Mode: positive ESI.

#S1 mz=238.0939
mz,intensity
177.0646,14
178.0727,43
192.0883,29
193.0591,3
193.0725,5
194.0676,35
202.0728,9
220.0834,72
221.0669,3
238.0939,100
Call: [M+H]+, C9H11N5O3, CC(O)C(O)c1cnc2[nH]c(N)nc(=O)c2n1, Biopterin [level 2]. RT 21 s.
Peaks:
- 177.0646 = C7H7N5O+•
- 178.0727 = C7H8N5O+ (C2H4O2 lost)
- 192.0883 = C8H10N5O+ (CH2O2 lost)
- 193.0725 = C8H9N4O2+ (CH3NO lost)
- 194.0676 = C7H8N5O2+ (C2H4O lost)
- 202.0728 = C9H8N5O+ (2 H2O lost)
- 220.0834 = C9H10N5O2+ (H2O lost)
- 221.0669 = C9H9N4O3+ (NH3 lost)
- 238.0939 = C9H12N5O3+ (precursor)

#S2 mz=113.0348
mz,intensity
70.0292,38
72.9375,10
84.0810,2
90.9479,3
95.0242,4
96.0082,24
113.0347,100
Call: Uracil, C4H4N2O2, [M+H]+, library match (level 2). SMILES O=c1cc[nH]c(=O)[nH]1 No standard was run, so an isomer is possible. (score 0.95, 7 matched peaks). RT 21 s.
Peaks:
- 70.0292 = C3H4NO+ (HNCO lost)
- 95.0242 = C4H3N2O+ (H2O lost)
- 96.0082 = C4H2NO2+ (NH3 lost)
- 113.0347 = C4H5N2O2+ (precursor)

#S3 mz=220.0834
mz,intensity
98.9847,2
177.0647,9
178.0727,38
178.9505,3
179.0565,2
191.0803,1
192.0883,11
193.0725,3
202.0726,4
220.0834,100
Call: Composition C9H10N5O2+; not identified further. May be an in-source fragment of S1. RT 21 s.
Peaks:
- 177.0647 = C7H7N5O+•
- 178.0727 = C7H8N5O+ (C2H2O lost)
- 179.0565 = C7H7N4O2+ (C2H3N lost)
- 192.0883 = C8H10N5O+ (CO lost)
- 193.0725 = C8H9N4O2+ (HCN lost)
- 202.0726 = C9H8N5O+ (H2O lost)
- 220.0834 = C9H10N5O2+ (precursor)

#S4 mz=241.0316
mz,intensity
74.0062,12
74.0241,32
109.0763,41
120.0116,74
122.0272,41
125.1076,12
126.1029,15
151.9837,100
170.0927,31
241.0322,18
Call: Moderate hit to Cystine, NC(CSSCC(N)C(=O)O)C(=O)O; C6H12N2O4S2 as [M+H]+. The formula is firmer than the structure. RT 23 s.
Peaks:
- 74.0062 = C2H4NS+
- 74.0241 = C2H4NO2+
- 120.0116 = C3H6NO2S+
- 122.0272 = C3H8NO2S+
- 151.9837 = C3H6NO2S2+ (C3H7NO2 lost)
- 241.0322 = C6H13N2O4S2+ (precursor)

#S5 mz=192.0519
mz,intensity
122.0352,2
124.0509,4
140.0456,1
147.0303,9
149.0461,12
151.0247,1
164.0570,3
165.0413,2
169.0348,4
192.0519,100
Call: Ion C7H6N5O2+, likely [M+H]+ of C7H5N5O2; structure open. RT 25 s.
Structure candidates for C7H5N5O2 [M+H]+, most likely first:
- 7-amino-8H-pyrazino[2,3-e][1,3]diazepine-5,9-dione, Nc1nc(=O)c2nccnc2c(=O)[nH]1: 0.17
- 2-amino-4-oxo-1H-pteridine-6-carbaldehyde, Nc1nc(=O)c2nc(C=O)cnc2[nH]1: 0.15
- ADG, NC(=O)C1=C2C(=O)N=C(N)N=C2N=C1: 0.09
- other: 0.59
Peaks:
- 122.0352 = C5H4N3O+ (C2H2N2O lost)
- 124.0509 = C5H6N3O+ (C2N2O lost)
- 149.0461 = C6H5N4O+ (HNCO lost)
- 151.0247 = C5H3N4O2+ (C2H3N lost)
- 164.0570 = C6H6N5O+ (CO lost)
- 165.0413 = C6H5N4O2+ (HCN lost)
- 192.0519 = C7H6N5O2+ (precursor)

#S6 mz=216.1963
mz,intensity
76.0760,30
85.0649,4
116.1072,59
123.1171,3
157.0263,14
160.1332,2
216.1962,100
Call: Ion C12H26NO2+, likely [M+H]+ of C12H25NO2; structure open. RT 29 s.
Structure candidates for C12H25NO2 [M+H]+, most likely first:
- 1-(2-hydroxypropyl)-2,2,6,6-tetramethylpiperidin-4-ol, CC(O)CN1C(C)(C)CC(O)CC1(C)C: 0.30
- 1-(3-hydroxypropyl)-2,2,6,6-tetramethylpiperidin-4-ol, CC1(C)CC(O)CC(C)(C)N1CCCO (in silico): 0.08
- 1-(2-methoxyethyl)-2,2,6,6-tetramethylpiperidin-4-ol, COCCN1C(C)(C)CC(O)CC1(C)C: 0.04
- other: 0.58
Peaks:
- 76.0760 = C3H10NO+
- 85.0649 = C5H9O+
- 116.1072 = C6H14NO+
- 123.1171 = C9H15+ (C3H11NO2 lost)
- 216.1962 = C12H26NO2+ (precursor)

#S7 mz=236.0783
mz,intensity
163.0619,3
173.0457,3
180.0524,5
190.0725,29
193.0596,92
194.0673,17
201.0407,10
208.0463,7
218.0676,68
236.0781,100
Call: Ion C9H10N5O3+, likely [M+H]+ of C9H9N5O3; structure open. Likely class: Pteridines and derivatives. RT 35 s.
Structure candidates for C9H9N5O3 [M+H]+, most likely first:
- 2-amino-6-(1-hydroxy-2-oxopropyl)-3H-pteridin-4-one, CC(=O)C(O)c1cnc2nc(N)[nH]c(=O)c2n1: 0.25
- CC(O)=Cc1nc2c(=O)[nH]c(N)nc2[nH]c1=O: 0.07
- other: 0.68
Peaks:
- 180.0524 = C6H6N5O2+ (C3H4O lost)
- 190.0725 = C8H8N5O+ (CH2O2 lost)
- 193.0596 = C7H7N5O2+•
- 194.0673 = C7H8N5O2+ (C2H2O lost)
- 201.0407 = C9H5N4O2+ (H2O + NH3 lost)
- 208.0463 = C7H6N5O3+ (C2H4 lost)
- 218.0676 = C9H8N5O2+ (H2O lost)
- 236.0781 = C9H10N5O3+ (precursor)

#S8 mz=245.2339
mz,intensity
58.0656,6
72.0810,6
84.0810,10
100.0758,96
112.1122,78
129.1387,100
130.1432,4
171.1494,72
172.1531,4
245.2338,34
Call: Putatively N1-acetylspermine (C12H28N4O, [M+H]+): CC(O)=NCCCNCCCCNCCCN. RT 47 s.
Peaks:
- 58.0656 = C3H8N+
- 72.0810 = C4H10N+
- 84.0810 = C5H10N+
- 100.0758 = C5H10NO+
- 112.1122 = C7H14N+
- 129.1387 = C7H17N2+
- 171.1494 = C9H19N2O+ (C3H10N2 lost)
- 245.2338 = C12H29N4O+ (precursor)

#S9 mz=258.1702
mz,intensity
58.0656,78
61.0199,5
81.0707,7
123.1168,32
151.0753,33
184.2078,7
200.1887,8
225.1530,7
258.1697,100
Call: Ion C13H24NO4+, likely [M+H]+ of C13H23NO4; structure open. RT 53 s.
Structure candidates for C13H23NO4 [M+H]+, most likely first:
- 4-oxo-4-(2,2,6,6-tetramethylpiperidin-4-yl)oxybutanoic acid, CC1(C)CC(OC(=O)CCC(=O)O)CC(C)(C)N1: 0.39
- COC(=O)CC(=O)OC1CC(C)(C)NC(C)(C)C1: 0.07
- other: 0.54
Peaks:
- 58.0656 = C3H8N+
- 81.0707 = C6H9+
- 123.1168 = C9H15+
- 258.1697 = C13H24NO4+ (precursor)

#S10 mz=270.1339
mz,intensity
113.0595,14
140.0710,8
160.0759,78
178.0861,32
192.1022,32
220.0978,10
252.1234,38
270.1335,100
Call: Ion C13H20NO5+, likely [M+H]+ of C13H19NO5; structure open. RT 76 s.
Peaks:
- 113.0595 = C6H9O2+
- 140.0710 = C7H10NO2+
- 160.0759 = C10H10NO+
- 178.0861 = C10H12NO2+ (C3H8O3 lost)
- 192.1022 = C11H14NO2+ (C2H6O3 lost)
- 220.0978 = C12H14NO3+ (CH6O2 lost)
- 252.1234 = C13H18NO4+ (H2O lost)
- 270.1335 = C13H20NO5+ (precursor)

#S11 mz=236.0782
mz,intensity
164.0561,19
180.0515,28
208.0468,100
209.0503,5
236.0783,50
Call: Ion C9H10N5O3+, likely [M+H]+ of C9H9N5O3; structure open. Likely class: Pteridines and derivatives. RT 120 s.
Structure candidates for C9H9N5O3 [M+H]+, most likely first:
- CCOC(=O)c1cnc2[nH]c(N)nc(=O)c2n1 (in silico): 0.21
- ethyl 2-amino-4-oxo-3H-pteridine-7-carboxylate, CCOC(=O)c1cnc2c(=O)[nH]c(N)nc2n1 (in silico): 0.03
- other: 0.76
Peaks:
- 164.0561 = C6H6N5O+ (C3H4O2 lost)
- 180.0515 = C6H6N5O2+ (C3H4O lost)
- 208.0468 = C7H6N5O3+ (C2H4 lost)
- 236.0783 = C9H10N5O3+ (precursor)

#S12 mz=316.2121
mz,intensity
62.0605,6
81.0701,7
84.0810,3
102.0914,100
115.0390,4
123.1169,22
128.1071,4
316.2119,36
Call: Ion C16H30NO5+, likely [M+H]+ of C16H29NO5; structure open. RT 126 s.
Structure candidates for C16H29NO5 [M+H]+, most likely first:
- COC(=O)CCC(=O)OCCN1C(C)(C)CC(O)CC1(C)C: 0.11
- CC1(C)CC(OC(=O)CCCC(=O)O)CC(C)(C)N1CCO (in silico): 0.03
- COC(=O)CCC(=O)OC1CC(C)(C)N(CCO)C(C)(C)C1 (in silico): 0.03
- other: 0.83
Peaks:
- 62.0605 = C2H8NO+
- 81.0701 = C6H9+
- 102.0914 = C5H12NO+
- 115.0390 = C5H7O3+
- 123.1169 = C9H15+
- 316.2119 = C16H30NO5+ (precursor)

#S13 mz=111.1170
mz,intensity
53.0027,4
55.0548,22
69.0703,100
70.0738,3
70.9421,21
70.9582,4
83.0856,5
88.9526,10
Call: Composition C8H15+; not identified further. RT 134 s.
Peaks:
- 55.0548 = C4H7+ (C4H8 lost)
- 69.0703 = C5H9+ (C3H6 lost)
- 83.0856 = C6H11+ (C2H4 lost)

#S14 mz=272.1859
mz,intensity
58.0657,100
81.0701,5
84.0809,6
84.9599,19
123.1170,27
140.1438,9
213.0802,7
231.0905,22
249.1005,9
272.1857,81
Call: Ion C14H26NO4+, likely [M+H]+ of C14H25NO4; structure open. RT 135 s.
Structure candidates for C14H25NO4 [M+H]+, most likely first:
- CC1(C)CC(OC(=O)CCCC(=O)O)CC(C)(C)N1: 0.43
- COC(=O)CCC(=O)OC1CC(C)(C)NC(C)(C)C1: 0.24
- CC(CC(=O)OC1CC(C)(C)NC(C)(C)C1)C(=O)O: 0.10
- other: 0.23
Peaks:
- 58.0657 = C3H8N+
- 81.0701 = C6H9+
- 84.0809 = C5H10N+
- 123.1170 = C9H15+
- 140.1438 = C9H18N+
- 272.1857 = C14H26NO4+ (precursor)

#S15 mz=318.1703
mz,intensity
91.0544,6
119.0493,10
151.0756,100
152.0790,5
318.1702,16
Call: Composition C18H24NO4+; not identified further. RT 150 s.
Peaks:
- 91.0544 = C7H7+
- 119.0493 = C8H7O+
- 151.0756 = C9H11O2+
- 318.1702 = C18H24NO4+ (precursor)

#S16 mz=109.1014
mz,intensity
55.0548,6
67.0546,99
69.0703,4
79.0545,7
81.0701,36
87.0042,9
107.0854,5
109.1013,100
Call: Composition C8H13+; not identified further. RT 161 s.
Peaks:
- 55.0548 = C4H7+ (C4H6 lost)
- 67.0546 = C5H7+ (C3H6 lost)
- 79.0545 = C6H7+ (C2H6 lost)
- 81.0701 = C6H9+ (C2H4 lost)
- 109.1013 = C8H13+ (precursor)

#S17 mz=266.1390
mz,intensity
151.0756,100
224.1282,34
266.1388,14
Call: Composition C14H20NO4+; not identified further. RT 167 s.
Peaks:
- 151.0756 = C9H11O2+
- 224.1282 = C12H18NO3+ (C2H2O lost)
- 266.1388 = C14H20NO4+ (precursor)

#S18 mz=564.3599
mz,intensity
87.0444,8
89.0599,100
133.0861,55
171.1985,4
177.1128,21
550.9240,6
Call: dodecaethylene glycol, OCCOCCOCCOCCOCCOCCOCCOCCOCCOCCOCCOCCO; C24H50O13, [M+NH4]+. No standard was run. RT 177 s.
Structure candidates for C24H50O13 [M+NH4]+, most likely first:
- dodecaethylene glycol, OCCOCCOCCOCCOCCOCCOCCOCCOCCOCCOCCOCCO: 0.97
- other: 0.03
Peaks:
- 87.0444 = C4H7O2+
- 89.0599 = C4H9O2+
- 133.0861 = C6H13O3+
- 177.1128 = C8H17O4+

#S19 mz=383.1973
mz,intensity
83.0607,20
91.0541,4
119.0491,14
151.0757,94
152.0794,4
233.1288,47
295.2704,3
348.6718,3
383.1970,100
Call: Ion C22H27N2O4+, likely [M+H]+ of C22H26N2O4; structure open. RT 180 s.
Peaks:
- 83.0607 = C4H7N2+
- 91.0541 = C7H7+
- 119.0491 = C8H7O+
- 151.0757 = C9H11O2+
- 233.1288 = C13H17N2O2+
- 383.1970 = C22H27N2O4+ (precursor)

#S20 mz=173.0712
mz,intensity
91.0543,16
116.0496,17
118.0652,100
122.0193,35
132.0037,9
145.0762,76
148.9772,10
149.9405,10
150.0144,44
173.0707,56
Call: Ion C10H9N2O+, likely [M+H]+ of C10H8N2O; structure open. RT 192 s.
Peaks:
- 91.0543 = C7H7+ (C3H2N2O lost)
- 116.0496 = C8H6N+ (C2H3NO lost)
- 118.0652 = C8H8N+ (C2HNO lost)
- 145.0762 = C9H9N2+ (CO lost)
- 173.0707 = C10H9N2O+ (precursor)

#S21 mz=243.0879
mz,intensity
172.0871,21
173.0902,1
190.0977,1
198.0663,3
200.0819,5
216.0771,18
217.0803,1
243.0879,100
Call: Level 2: lumichrome | C12H10N4O2 | [M+H]+ | Cc1cc2nc3[nH]c(=O)[nH]c(=O)c3nc2cc1C Regioisomers cannot be ruled out by MS2. RT 194 s.
Peaks:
- 172.0871 = C10H10N3+ (C2HNO2 lost)
- 198.0663 = C11H8N3O+ (CH3NO lost)
- 200.0819 = C11H10N3O+ (HNCO lost)
- 216.0771 = C11H10N3O2+ (HCN lost)
- 243.0879 = C12H11N4O2+ (precursor)

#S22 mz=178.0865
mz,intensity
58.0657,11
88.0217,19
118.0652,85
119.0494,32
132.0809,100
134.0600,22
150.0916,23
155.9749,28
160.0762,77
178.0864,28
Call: Ion C10H12NO2+, likely [M+H]+ of C10H11NO2; structure open. RT 204 s.
Peaks:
- 58.0657 = C3H8N+
- 118.0652 = C8H8N+ (C2H4O2 lost)
- 119.0494 = C8H7O+ (C2H5NO lost)
- 132.0809 = C9H10N+ (CH2O2 lost)
- 134.0600 = C8H8NO+ (C2H4O lost)
- 150.0916 = C9H12NO+ (CO lost)
- 160.0762 = C10H10NO+ (H2O lost)
- 178.0864 = C10H12NO2+ (precursor)

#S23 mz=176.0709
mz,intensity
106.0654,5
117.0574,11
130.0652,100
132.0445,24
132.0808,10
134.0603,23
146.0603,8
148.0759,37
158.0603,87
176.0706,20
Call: Composition C10H10NO2+; not identified further. RT 215 s.
Peaks:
- 106.0654 = C7H8N+ (C3H2O2 lost)
- 117.0574 = C8H7N+•
- 130.0652 = C9H8N+ (CH2O2 lost)
- 132.0445 = C8H6NO+ (C2H4O lost)
- 132.0808 = C9H10N+ (CO2 lost)
- 134.0603 = C8H8NO+ (C2H2O lost)
- 146.0603 = C9H8NO+ (CH2O lost)
- 148.0759 = C9H10NO+ (CO lost)
- 158.0603 = C10H8NO+ (H2O lost)
- 176.0706 = C10H10NO2+ (precursor)

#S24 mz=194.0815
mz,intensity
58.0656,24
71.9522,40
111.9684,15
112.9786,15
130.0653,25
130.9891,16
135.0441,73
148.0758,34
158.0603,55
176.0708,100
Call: Ion C10H12NO3+, likely [M+H]+ of C10H11NO3; structure open. RT 216 s.
Peaks:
- 58.0656 = C3H8N+
- 130.0653 = C9H8N+ (CH2O2 + H2O lost)
- 135.0441 = C8H7O2+ (C2H5NO lost)
- 148.0758 = C9H10NO+ (CH2O2 lost)
- 158.0603 = C10H8NO+ (2 H2O lost)
- 176.0708 = C10H10NO2+ (H2O lost)

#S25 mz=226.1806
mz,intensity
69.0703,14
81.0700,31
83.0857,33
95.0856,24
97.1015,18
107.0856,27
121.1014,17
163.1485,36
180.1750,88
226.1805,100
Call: Composition C13H24NO2+; not identified further. RT 259 s.
Structure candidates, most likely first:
- 13-amino-13-oxotridecanoic acid, NC(=O)CCCCCCCCCCCC(=O)O as [M+H-H2O]+ (in silico): 0.09
- azacyclotetradecane-2,14-dione, O=C1CCCCCCCCCCCC(=O)N1 as [M+H]+: 0.03
- 12-(methylamino)-12-oxododecanoic acid, CNC(=O)CCCCCCCCCCC(=O)O as [M+H-H2O]+: 0.03
- other: 0.85
Peaks:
- 69.0703 = C5H9+
- 81.0700 = C6H9+
- 83.0857 = C6H11+
- 95.0856 = C7H11+
- 97.1015 = C7H13+
- 107.0856 = C8H11+
- 121.1014 = C9H13+
- 163.1485 = C12H19+ (CH5NO2 lost)
- 180.1750 = C12H22N+ (CH2O2 lost)
- 226.1805 = C13H24NO2+ (precursor)

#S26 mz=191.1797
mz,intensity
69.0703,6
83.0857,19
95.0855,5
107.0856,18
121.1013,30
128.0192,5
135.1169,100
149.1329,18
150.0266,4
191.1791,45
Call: Composition C14H23+; not identified further. RT 318 s.
Peaks:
- 69.0703 = C5H9+
- 83.0857 = C6H11+
- 95.0855 = C7H11+ (C7H12 lost)
- 107.0856 = C8H11+ (C6H12 lost)
- 121.1013 = C9H13+ (C5H10 lost)
- 135.1169 = C10H15+ (C4H8 lost)
- 149.1329 = C11H17+ (C3H6 lost)
- 191.1791 = C14H23+ (precursor)

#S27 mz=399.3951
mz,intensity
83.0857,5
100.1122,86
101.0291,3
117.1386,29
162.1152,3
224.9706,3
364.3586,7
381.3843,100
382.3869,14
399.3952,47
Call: Ion C24H51N2O2+, likely [M+H]+ of C24H50N2O2; structure open. RT 330 s.
Structure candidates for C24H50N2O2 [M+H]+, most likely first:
- N-(6-aminohexyl)-12-hydroxyoctadecanamide, CCCCCCC(O)CCCCCCCCCCC(=O)NCCCCCCN: 0.30
- CCCCCCCCCCCCCCCC(O)CC(=O)NCCCCCCN (in silico): 0.04
- CCCCCCCCC(O)CCCCCCCCC(=O)NCCCCCCN (in silico): 0.03
- other: 0.63
Peaks:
- 83.0857 = C6H11+
- 100.1122 = C6H14N+
- 117.1386 = C6H17N2+
- 364.3586 = C24H46NO+ (H2O + NH3 lost)
- 381.3843 = C24H49N2O+ (H2O lost)
- 399.3952 = C24H51N2O2+ (precursor)

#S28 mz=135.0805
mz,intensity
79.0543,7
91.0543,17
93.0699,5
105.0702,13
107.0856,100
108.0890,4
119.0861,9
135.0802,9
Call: Composition C9H11O+; not identified further. RT 333 s.
Peaks:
- 79.0543 = C6H7+ (C3H4O lost)
- 91.0543 = C7H7+ (C2H4O lost)
- 93.0699 = C7H9+ (C2H2O lost)
- 105.0702 = C8H9+ (CH2O lost)
- 107.0856 = C8H11+ (CO lost)
- 135.0802 = C9H11O+ (precursor)

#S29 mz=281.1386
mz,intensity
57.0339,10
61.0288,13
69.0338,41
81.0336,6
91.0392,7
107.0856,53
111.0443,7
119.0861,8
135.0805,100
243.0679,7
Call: Composition C15H21O5+; not identified further. RT 334 s.
Structure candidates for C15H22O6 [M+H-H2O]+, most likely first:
- Cc1ccc(C2OC(CO)C(O)C(C(O)CO)O2)cc1C: 0.27
- Cc1ccc(C2OCC(O)C(C(O)C(O)CO)O2)cc1C: 0.09
- Cc1ccc(C2OCC(O)C(C(O)C(O)CO)O2)c(C)c1: 0.07
- other: 0.57
Peaks:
- 57.0339 = C3H5O+
- 61.0288 = C2H5O2+
- 69.0338 = C4H5O+
- 81.0336 = C5H5O+
- 91.0392 = C3H7O3+
- 107.0856 = C8H11+
- 111.0443 = C6H7O2+
- 119.0861 = C9H11+
- 135.0805 = C9H11O+

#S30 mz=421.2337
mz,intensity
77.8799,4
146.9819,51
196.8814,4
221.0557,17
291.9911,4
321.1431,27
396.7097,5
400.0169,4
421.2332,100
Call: Ion C18H39NaO7P+, likely [M+Na]+ of C18H39O7P; structure open. RT 392 s.
Structure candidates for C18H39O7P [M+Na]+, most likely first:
- Tri(butoxyethyl)phosphate, CCCCOCCOP(=O)(OCCOCCCC)OCCOCCCC: 0.17
- other: 0.83
Peaks:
- 146.9819 = C2H5NaO4P+
- 221.0557 = C6H15NaO5P+
- 421.2332 = C18H39NaO7P+ (precursor)

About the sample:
Instrument: Q Exactive
Method: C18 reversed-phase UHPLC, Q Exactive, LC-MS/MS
Material: Sigma chemical standard mixture
Run type: standard
Dataset: ONR - Primary - Standards
Keywords: metabolomics, ONR, SEED, Standards
